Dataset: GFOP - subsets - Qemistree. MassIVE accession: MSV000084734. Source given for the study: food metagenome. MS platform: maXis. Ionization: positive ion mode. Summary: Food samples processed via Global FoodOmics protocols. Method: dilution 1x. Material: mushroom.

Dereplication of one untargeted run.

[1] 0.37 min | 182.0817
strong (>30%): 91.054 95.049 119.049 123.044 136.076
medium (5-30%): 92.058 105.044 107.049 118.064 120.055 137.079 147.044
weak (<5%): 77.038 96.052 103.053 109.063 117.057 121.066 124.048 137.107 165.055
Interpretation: [M+H]+, C9H11NO3, NC(Cc1ccc(O)cc1)C(=O)O, Tyrosine [level 2]. (Carboxylic acids and derivatives).
Annotated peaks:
165.055 C9H9O3+ (NH3 lost)
147.044 C9H7O2+ (H2O + NH3 lost)
136.076 C8H10NO+ tyrosine immonium
123.044 C7H7O2+ (C2H5NO lost)
119.049 C8H7O+ (CH5NO2 lost)
118.064 C8H8N+ (CH2O2 + H2O lost)
107.049 C7H7O+ hydroxybenzyl
103.053 C8H7+ (CH5NO3 lost)
95.049 C6H7O+ from *c1ccc(O)cc1
91.054 C7H7+ benzyl/tropylium
77.038 C6H5+ phenyl

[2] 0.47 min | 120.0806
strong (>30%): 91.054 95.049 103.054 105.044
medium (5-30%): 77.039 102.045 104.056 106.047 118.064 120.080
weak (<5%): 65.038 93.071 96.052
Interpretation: The ion is C8H10N+.
Annotated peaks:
120.080 C8H10N+ (precursor)
103.054 C8H7+ (NH3 lost)
91.054 C7H7+ (CH3N lost)
77.039 C6H5+ (C2H5N lost)

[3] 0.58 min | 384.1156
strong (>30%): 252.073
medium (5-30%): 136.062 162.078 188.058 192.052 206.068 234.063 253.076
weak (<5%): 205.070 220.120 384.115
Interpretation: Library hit: S-N6-succinyladenosine; C14H17N5O8; [M+H]+; O=C(O)CC(Nc1ncnc2c1ncn2C1OC(CO)C(O)C1O)C(=O)O. Belongs to Nucleosides, nucleotides, and analogues > Purine nucleosides.
Annotated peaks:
384.115 C14H18N5O8+ (precursor)
252.073 C9H10N5O4+ from *n1cnc2c(NC(CC(=O)O)C(=O)O)ncnc21
234.063 C9H8N5O3+
206.068 C8H8N5O2+
192.052 C7H6N5O2+
188.058 C10H8N2O2+•
162.078 C7H8N5+
136.062 C5H6N5+ protonated adenine

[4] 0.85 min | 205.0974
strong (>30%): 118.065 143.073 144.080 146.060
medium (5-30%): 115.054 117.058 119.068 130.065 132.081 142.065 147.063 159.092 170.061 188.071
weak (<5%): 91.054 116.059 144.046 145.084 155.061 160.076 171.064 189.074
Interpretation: Putatively Tryptophan (C11H12N2O2, [M+H]+): NC(Cc1c[nH]c2ccccc12)C(=O)O. Belongs to Indoles and derivatives.
Annotated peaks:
188.071 C11H10NO2+ (NH3 lost)
170.061 C11H8NO+ (H2O + NH3 lost)
159.092 C10H11N2+ tryptophan immonium
146.060 C9H8NO+ (C2H5NO lost)
144.080 C10H10N+ (CH3NO2 lost)
143.073 C10H9N+•
142.065 C10H8N+ (CH5NO2 lost)
132.081 C9H10N+ from *Cc1c[nH]c2ccccc12
130.065 C9H8N+ indolylmethyl (quinolinium)
118.065 C8H8N+ from *c1c[nH]c2ccccc12
115.054 C9H7+ (C2H6N2O2 lost)
91.054 C7H7+

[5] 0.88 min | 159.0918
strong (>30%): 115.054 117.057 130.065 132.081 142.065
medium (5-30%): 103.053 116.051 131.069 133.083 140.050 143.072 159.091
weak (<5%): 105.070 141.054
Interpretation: C10H11N2+; most likely C10H10N2 as [M+H]+. No structure assigned. Likely class: Indoles and derivatives.
Structure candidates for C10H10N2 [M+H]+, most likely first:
0.39 1,2,3,4-tetrahydropyrrolo[2,3-b]indole, c1ccc2c3c([nH]c2c1)NCC3
0.10 3-(aziridin-2-yl)-1H-indole, c1ccc2c(C3CN3)c[nH]c2c1
0.06 2-(1H-indol-3-yl)ethanimine, N=CCc1c[nH]c2ccccc12
0.45 something else
Annotated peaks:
159.091 C10H11N2+ (precursor)
143.072 C10H9N+•
142.065 C10H8N+ (NH3 lost)
132.081 C9H10N+ (HCN lost)
130.065 C9H8N+ (CH3N lost)
117.057 C8H7N+•
115.054 C9H7+ (CH4N2 lost)
105.070 C8H9+ (C2H2N2 lost)

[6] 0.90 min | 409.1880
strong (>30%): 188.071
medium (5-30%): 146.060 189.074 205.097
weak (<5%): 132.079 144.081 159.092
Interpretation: The ion is C22H25N4O4+. Likely class: Indoles and derivatives.
Structure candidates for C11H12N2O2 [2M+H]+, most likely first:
0.30 Tryptophan, NC(Cc1c[nH]c2ccccc12)C(=O)O
0.70 something else
Annotated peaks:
205.097 C11H13N2O2+
188.071 C11H10NO2+
159.092 C10H11N2+
146.060 C9H8NO+
144.081 C10H10N+

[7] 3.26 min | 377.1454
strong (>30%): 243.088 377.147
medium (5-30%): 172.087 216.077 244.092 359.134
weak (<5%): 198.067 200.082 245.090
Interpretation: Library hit: Riboflavin; C17H20N4O6; [M+H]+; Cc1cc2nc3c(=O)[nH]c(=O)nc-3n(CC(O)C(O)C(O)CO)c2cc1C.
Annotated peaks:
377.147 C17H21N4O6+ (precursor)
359.134 C17H19N4O5+ (H2O lost)
243.088 C12H11N4O2+ from *n1c2nc(=O)[nH]c(=O)c-2nc2cc(C)c(C)cc21
200.082 C11H10N3O+
198.067 C11H8N3O+
172.087 C10H10N3+

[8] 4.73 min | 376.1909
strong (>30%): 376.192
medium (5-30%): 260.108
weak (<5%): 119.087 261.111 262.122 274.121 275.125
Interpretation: Unknown.

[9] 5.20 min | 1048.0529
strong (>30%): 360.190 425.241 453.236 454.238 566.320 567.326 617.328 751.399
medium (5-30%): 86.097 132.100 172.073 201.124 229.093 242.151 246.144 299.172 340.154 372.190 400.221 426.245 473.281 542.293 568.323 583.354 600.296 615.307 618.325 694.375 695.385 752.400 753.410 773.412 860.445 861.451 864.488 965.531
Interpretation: No confident match or formula.

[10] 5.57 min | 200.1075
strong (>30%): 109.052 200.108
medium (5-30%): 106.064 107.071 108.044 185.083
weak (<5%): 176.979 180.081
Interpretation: C13H14NO+; most likely C13H13NO as [M+H]+. No structure assigned. Likely class: Benzene and substituted derivatives.
Annotated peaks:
200.108 C13H14NO+ (precursor)
185.083 C12H11NO+•
109.052 C6H7NO+•
108.044 C6H6NO+ (C7H8 lost)
106.064 C7H8N+ (C6H6O lost)

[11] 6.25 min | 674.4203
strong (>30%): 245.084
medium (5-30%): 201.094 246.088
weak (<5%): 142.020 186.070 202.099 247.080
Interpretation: Not annotated.

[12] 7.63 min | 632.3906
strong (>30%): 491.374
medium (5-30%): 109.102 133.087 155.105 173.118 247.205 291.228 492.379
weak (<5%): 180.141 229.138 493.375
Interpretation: The ion is C32H59NO9P+. Likely class: Glycerophospholipids.
Annotated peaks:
491.374 C30H51O5+
247.205 C17H27O+
173.118 C9H17O3+
109.102 C8H13+

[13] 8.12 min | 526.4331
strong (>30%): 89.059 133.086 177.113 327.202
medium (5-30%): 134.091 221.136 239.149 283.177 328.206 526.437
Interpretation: C27H60NO8+; most likely C27H56O8 as [M+NH4]+. No structure assigned. Likely class: Organooxygen compounds.
Structure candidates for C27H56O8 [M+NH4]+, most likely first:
0.19 CCCCCCCCCCCCCOCCOCCOCCOCCOCCOCCOCCO
0.10 CCCCCCCCCCCC(C)OCCOCCOCCOCCOCCOCCOCCO (in silico)
0.71 something else
Annotated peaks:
526.437 C27H60NO8+ (precursor)
327.202 C14H31O8+
239.149 C10H23O6+

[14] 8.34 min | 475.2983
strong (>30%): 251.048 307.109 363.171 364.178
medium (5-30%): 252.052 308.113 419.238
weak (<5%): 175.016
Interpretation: C28H44O4P+; most likely C28H43O4P as [M+H]+. No structure assigned. Likely class: Organic phosphoric acids and derivatives.
Structure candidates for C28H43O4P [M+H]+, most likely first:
0.30 bis(2,4-ditert-butylphenyl) hydrogen phosphate, CC(C)(C)c1ccc(OP(=O)(O)Oc2ccc(C(C)(C)C)cc2C(C)(C)C)c(C(C)(C)C)c1
0.07 bis(2,6-ditert-butylphenyl) hydrogen phosphate, CC(C)(C)c1cccc(C(C)(C)C)c1OP(=O)(O)Oc1c(C(C)(C)C)cccc1C(C)(C)C
0.04 CC(C)(C)CC(C)(C)c1ccc(OP(=O)(O)Oc2ccc(C(C)(C)CC(C)(C)C)cc2)cc1
0.03 bis(3,5-ditert-butylphenyl) hydrogen phosphate, CC(C)(C)c1cc(OP(=O)(O)Oc2cc(C(C)(C)C)cc(C(C)(C)C)c2)cc(C(C)(C)C)c1
0.56 something else
Annotated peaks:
363.171 C20H28O4P+
307.109 C16H20O4P+
251.048 C12H12O4P+
175.016 C6H8O4P+

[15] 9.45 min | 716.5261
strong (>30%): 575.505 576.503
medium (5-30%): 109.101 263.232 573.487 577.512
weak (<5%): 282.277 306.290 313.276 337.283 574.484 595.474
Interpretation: PE 34:2, C39H74NO8P, [M+H]+; phosphatidylethanolamine by its class-specific fragments.
Annotated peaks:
575.505 C37H67O4+
574.484 C36H64NO4+
573.487 C37H65O4+
109.101 C8H13+

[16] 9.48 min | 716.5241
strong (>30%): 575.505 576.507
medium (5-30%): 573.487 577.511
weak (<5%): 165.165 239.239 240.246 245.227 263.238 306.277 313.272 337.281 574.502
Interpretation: Lipid: PE 34:2 (C39H74NO8P, [M+H]+).
Annotated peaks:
575.505 C37H67O4+
573.487 C37H65O4+
263.238 C18H31O+

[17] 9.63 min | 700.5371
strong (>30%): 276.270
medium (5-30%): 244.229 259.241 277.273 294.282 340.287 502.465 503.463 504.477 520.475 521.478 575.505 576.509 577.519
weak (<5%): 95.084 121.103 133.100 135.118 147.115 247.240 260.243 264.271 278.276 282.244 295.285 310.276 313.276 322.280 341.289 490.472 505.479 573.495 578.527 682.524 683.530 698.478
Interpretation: Lipid HexCer 33:2;O3 (C39H73NO9, [M+H]+); chains and positions are not fixed.
Annotated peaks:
682.524 C39H72NO8+ (H2O lost)
577.519 C37H69O4+
575.505 C37H67O4+
520.475 C33H62NO3+
504.477 C33H62NO2+
503.463 C37H59+
282.244 C17H32NO2+
276.270 C19H34N+

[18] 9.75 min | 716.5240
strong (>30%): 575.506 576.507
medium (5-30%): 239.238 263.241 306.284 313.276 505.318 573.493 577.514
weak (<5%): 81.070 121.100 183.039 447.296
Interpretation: phosphatidylethanolamine; PE 34:2; C39H74NO8P; [M+H]+. Sum composition; the individual chains are not resolved.
Annotated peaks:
575.506 C37H67O4+
239.238 C16H31O+
